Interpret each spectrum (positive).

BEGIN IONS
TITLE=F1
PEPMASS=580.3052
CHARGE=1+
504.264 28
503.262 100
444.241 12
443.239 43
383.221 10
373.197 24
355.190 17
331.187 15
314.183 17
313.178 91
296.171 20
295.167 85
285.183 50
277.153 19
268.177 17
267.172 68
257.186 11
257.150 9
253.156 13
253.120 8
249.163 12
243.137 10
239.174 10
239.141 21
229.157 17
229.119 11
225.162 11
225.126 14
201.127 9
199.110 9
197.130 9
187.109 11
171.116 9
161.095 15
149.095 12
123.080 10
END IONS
Fragment formulas: 503.262 C28H39O8+, 443.239 C26H35O6+, 313.178 C20H25O3+, 295.167 C20H23O2+, 285.183 C19H25O2+, 267.172 C19H23O+. Likely formula C30H42O10 ([M+NH4]+, ion C30H46NO10+). Confidence 0.94. Observed at 7.2 min.

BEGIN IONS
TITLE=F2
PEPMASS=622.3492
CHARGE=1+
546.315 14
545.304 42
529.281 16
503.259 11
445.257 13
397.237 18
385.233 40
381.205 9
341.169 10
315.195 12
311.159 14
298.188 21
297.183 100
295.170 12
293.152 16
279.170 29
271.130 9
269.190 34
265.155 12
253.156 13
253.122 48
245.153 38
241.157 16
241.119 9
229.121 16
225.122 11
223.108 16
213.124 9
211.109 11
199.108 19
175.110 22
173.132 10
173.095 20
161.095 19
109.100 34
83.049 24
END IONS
Assigned ions: 545.304 C31H45O8+, 385.233 C24H33O4+, 297.183 C20H25O2+, 253.122 C17H17O2+. Composition C33H52NO10+; not identified further. Confidence 0.99. Observed at 7.3 min.

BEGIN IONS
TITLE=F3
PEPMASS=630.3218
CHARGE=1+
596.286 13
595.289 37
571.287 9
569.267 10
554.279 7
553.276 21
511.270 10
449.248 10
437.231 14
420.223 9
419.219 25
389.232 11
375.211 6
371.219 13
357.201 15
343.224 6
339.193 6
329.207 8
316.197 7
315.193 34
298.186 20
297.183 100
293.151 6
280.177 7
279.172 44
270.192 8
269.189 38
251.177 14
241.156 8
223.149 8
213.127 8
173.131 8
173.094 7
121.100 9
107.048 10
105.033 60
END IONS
Likely formula C34H44O10 ([M+NH4]+, ion C34H48NO10+). Confidence 0.98. Observed at 7.3 min.

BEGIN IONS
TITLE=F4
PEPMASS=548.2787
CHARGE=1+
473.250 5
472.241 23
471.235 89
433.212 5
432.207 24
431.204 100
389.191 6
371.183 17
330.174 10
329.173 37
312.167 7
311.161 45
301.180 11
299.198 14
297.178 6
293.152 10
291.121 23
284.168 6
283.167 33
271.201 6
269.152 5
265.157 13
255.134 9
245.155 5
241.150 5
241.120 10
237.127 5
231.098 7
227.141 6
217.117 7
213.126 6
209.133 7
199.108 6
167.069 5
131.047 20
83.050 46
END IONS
Main product ions: 471.235 C27H35O7+, 431.204 C24H31O7+, 83.050 C5H7O+. Likely formula C29H38O9 ([M+NH4]+, ion C29H42NO9+). Confidence 0.97. Observed at 7.3 min.
Candidates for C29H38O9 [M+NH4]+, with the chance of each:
- CC=C(C)C(=O)OC1C(OC(C)=O)C(C)=CC23OC2(CC(C)C3=O)C(=O)C(C)C(OC(C)=O)C2C1C2(C)C (14%)
- not listed (86%)

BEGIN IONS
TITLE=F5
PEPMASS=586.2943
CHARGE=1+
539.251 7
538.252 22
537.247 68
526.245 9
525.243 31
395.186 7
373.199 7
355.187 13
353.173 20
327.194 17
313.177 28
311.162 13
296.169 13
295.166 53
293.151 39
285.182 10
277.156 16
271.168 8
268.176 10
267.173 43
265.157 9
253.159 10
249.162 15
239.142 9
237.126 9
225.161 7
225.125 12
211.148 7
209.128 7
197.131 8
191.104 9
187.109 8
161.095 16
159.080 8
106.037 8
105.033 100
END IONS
Likely formula C32H40O9 ([M+NH4]+, ion C32H44NO9+). Confidence 0.99. Observed at 7.3 min.

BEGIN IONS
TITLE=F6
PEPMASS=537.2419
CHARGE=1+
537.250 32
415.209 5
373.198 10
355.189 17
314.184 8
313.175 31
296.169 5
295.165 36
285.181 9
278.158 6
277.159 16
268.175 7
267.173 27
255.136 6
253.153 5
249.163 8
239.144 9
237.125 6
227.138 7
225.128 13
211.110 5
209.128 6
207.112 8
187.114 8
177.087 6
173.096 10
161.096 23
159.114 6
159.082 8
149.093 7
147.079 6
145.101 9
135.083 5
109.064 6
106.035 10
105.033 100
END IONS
Fragments: 267.173 C19H23O+, 105.033 C7H5O+. Composition C31H37O8+; not identified further. Confidence 0.98. Observed at 7.4 min.

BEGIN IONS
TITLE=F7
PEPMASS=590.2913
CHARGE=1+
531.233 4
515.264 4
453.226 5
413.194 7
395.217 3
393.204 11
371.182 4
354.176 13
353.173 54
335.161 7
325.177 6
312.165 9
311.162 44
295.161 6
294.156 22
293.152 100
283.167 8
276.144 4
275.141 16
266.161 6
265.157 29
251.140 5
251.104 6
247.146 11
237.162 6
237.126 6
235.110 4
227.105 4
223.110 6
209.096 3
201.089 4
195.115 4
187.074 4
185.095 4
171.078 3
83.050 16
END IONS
Likely formula C31H40O10 ([M+NH4]+, ion C31H44NO10+). Class: Prenol lipids. Confidence 0.93. Observed at 7.4 min.

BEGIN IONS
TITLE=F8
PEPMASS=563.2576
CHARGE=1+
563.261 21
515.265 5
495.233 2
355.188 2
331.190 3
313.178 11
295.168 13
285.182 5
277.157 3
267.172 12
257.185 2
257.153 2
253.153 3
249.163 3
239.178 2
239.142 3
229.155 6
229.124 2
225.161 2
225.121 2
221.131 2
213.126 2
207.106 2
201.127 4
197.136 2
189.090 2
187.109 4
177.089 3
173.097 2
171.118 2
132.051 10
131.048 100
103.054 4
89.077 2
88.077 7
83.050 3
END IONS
Composition C33H39O8+; not identified further. Confidence 0.94. Observed at 7.5 min.

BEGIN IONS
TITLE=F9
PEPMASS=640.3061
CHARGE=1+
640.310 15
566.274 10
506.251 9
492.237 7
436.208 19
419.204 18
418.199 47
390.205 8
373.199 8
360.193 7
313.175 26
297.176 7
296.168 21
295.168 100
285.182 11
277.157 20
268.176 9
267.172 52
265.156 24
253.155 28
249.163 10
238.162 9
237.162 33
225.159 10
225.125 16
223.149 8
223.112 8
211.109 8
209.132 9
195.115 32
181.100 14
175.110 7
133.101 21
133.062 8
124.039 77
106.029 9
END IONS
Assigned ions: 295.168 C20H23O2+, 267.172 C19H23O+, 124.039 C6H6NO2+. Likely formula C35H45NO10 ([M+H]+, ion C35H46NO10+). Class: Carboxylic acids and derivatives. Confidence 0.96. Observed at 7.6 min.

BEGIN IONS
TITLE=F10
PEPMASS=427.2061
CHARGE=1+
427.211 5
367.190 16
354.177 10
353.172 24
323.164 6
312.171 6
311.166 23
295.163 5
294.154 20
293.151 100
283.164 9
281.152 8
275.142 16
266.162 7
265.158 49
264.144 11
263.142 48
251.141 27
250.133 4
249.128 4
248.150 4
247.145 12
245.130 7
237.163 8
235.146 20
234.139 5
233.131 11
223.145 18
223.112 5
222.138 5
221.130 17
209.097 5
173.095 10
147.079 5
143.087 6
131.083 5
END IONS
Fragments: 293.151 C20H21O2+, 265.158 C19H21O+. Composition C25H31O6+; not identified further. Confidence 0.97. Observed at 7.6 min.

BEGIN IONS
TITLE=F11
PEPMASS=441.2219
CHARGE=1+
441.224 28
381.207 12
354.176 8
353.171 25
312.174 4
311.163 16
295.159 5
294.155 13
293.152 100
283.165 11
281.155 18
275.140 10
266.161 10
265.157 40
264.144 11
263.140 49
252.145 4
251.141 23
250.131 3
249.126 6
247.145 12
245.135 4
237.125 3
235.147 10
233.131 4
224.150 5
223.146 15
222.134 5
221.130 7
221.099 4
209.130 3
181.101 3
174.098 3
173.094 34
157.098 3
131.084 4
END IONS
Fragments: 293.152 C20H21O2+, 263.140 C19H19O+. Composition C26H33O6+; not identified further. Confidence 0.97. Observed at 7.7 min.

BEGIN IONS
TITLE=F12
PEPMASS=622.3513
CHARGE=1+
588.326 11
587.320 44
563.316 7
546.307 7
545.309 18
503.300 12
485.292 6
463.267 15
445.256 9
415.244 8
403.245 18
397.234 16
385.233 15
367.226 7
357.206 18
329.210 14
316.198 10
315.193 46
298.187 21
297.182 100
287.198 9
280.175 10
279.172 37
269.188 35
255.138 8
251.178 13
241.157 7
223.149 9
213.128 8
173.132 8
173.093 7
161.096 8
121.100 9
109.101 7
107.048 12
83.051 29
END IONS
Fragment formulas: 315.193 C20H27O3+, 297.182 C20H25O2+. Likely formula C33H48O10 ([M+NH4]+, ion C33H52NO10+). Confidence 0.95. Observed at 7.7 min.

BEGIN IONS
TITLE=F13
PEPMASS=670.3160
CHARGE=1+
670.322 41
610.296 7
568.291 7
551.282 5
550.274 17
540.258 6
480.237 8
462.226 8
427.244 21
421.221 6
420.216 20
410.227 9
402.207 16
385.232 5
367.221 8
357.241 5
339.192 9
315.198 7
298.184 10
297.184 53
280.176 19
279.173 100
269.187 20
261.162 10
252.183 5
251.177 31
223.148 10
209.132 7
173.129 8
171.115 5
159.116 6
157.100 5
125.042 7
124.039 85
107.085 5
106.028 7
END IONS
Likely formula C36H47NO11 ([M+H]+, ion C36H48NO11+). Confidence 0.94. Observed at 7.7 min.

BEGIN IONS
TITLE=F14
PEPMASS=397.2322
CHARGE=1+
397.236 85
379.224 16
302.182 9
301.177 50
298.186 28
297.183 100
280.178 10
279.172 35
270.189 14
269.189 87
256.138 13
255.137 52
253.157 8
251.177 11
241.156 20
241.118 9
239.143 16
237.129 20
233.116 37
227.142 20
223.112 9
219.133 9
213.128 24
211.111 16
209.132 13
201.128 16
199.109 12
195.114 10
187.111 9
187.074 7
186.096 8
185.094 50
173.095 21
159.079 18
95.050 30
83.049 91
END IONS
Main product ions: 297.183 C20H25O2+, 83.049 C5H7O+. Composition C25H33O4+; not identified further. Confidence 1.00. Observed at 7.8 min.
Candidates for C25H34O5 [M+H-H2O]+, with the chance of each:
- CC(C)=CCCC1(C)C=CC(OC(=O)C=C(C)C)C(C)(O)C=CC(=O)C(C=O)=CC1 (10%)
- not listed (90%)

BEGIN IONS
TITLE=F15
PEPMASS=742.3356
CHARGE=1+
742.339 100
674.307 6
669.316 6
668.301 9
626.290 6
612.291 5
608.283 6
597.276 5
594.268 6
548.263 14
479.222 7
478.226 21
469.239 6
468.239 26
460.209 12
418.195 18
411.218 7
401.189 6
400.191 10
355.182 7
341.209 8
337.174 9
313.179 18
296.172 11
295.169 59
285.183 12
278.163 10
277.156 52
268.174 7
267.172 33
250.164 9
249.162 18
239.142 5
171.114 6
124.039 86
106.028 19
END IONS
Likely formula C39H51NO13 ([M+H]+, ion C39H52NO13+). Confidence 0.90. Observed at 7.8 min.

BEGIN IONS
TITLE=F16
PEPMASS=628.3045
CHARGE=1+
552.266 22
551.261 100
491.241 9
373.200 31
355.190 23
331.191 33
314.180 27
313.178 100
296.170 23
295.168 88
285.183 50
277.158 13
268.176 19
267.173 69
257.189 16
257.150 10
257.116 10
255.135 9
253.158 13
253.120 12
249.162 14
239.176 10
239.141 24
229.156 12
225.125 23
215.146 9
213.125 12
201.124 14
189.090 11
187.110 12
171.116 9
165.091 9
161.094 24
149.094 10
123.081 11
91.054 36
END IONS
Assigned ions: 551.261 C32H39O8+, 313.178 C20H25O3+, 295.168 C20H23O2+, 267.173 C19H23O+. Likely formula C34H42O10 ([M+NH4]+, ion C34H46NO10+). Class: Prenol lipids. Confidence 0.99. Observed at 7.9 min.

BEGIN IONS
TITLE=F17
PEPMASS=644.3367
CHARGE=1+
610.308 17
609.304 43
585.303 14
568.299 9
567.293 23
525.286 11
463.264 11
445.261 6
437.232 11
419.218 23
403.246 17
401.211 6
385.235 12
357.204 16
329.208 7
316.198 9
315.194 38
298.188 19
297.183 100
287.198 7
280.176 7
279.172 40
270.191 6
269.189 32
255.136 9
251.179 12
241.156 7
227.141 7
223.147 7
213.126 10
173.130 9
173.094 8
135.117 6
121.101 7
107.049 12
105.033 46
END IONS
Main product ions: 609.304 C35H45O9+, 297.183 C20H25O2+, 279.172 C20H23O+, 105.033 C7H5O+. Likely formula C35H46O10 ([M+NH4]+, ion C35H50NO10+). Confidence 0.90. Observed at 8.1 min.

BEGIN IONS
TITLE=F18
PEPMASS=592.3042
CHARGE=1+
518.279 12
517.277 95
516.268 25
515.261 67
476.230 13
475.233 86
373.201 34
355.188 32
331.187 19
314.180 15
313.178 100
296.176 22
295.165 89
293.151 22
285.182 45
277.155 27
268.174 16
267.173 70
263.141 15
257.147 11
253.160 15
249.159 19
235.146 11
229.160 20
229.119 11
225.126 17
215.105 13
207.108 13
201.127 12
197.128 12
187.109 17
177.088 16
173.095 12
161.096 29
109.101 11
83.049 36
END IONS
Composition C31H46NO10+; not identified further. Confidence 0.99. Observed at 8.3 min.

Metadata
Mass spectrometer: Maxis II q-TOF
Study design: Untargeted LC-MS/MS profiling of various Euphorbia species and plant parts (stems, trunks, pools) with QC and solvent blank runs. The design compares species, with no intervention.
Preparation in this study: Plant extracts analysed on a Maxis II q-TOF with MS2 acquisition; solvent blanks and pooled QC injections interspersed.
Run type: pooled QC
Dataset: Various plant parts
